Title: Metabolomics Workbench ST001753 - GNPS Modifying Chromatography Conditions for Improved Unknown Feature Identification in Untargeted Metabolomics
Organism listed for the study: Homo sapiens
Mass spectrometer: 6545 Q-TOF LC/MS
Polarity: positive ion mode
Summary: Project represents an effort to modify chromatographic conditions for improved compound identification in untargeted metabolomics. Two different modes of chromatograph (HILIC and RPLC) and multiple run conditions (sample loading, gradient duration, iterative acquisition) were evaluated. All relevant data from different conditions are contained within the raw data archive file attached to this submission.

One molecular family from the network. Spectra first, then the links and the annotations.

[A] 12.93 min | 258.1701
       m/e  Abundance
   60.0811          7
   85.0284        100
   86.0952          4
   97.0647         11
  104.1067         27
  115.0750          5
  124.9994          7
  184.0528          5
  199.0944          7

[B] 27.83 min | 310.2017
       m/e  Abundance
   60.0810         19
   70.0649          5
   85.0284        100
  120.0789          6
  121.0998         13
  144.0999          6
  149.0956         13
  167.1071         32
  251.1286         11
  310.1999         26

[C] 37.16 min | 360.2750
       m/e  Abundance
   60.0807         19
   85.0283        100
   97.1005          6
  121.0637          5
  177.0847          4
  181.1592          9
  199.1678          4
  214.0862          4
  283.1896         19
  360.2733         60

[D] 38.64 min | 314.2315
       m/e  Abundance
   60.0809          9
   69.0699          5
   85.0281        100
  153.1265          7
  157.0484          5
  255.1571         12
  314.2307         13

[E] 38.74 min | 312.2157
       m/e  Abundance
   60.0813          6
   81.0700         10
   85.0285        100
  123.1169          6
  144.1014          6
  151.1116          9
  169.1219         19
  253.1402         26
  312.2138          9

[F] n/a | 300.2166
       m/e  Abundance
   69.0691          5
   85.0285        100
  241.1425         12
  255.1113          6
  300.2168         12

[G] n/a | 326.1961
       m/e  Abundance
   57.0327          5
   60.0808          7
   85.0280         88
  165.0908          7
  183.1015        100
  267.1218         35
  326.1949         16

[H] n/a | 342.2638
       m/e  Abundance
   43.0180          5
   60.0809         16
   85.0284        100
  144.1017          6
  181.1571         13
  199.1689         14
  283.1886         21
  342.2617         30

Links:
D to H: +28.0322, +C2H4
E to D: +2.0159, +H2
F to D: +14.0149, +CH2
A to D: +56.0615, +C4H8
H to C: +18.0112, +H2O
E to G: +13.9804, +O -H2
B to E: +2.0140, +H2

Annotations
D: [M]+ of CAR 10:1, C17H32NO4; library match, given at the level the spectrum supports. (acylcarnitine)
H: Level 3: CAR 12:1 | C19H35NO4 | [M+H]+.
E: Level 3: CAR 10:2 | C17H29NO4 | [M+H]+. Double-bond position and branching are not determined.
F: Lipid: CAR 9:1 (C16H29NO4, [M+H]+).
A: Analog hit: CAR 5:1 | [M]+ | delta +14.0157 | +CH2. (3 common, 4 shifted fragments) That gives C13H24NO4+. Treat the relationship as a lead only.
C: [M+H]+ of CAR 12:0;O, C19H37NO5 (rule-based lipid annotation). The places of the oxygens and of any double bond are not determined.
G: Level 3: CAR 10:3;O | C17H27NO5 | [M+H]+.
B: CAR 10:3, C17H27NO4, [M+H]+; acylcarnitine by its class-specific fragments. Double-bond position and branching are not determined.
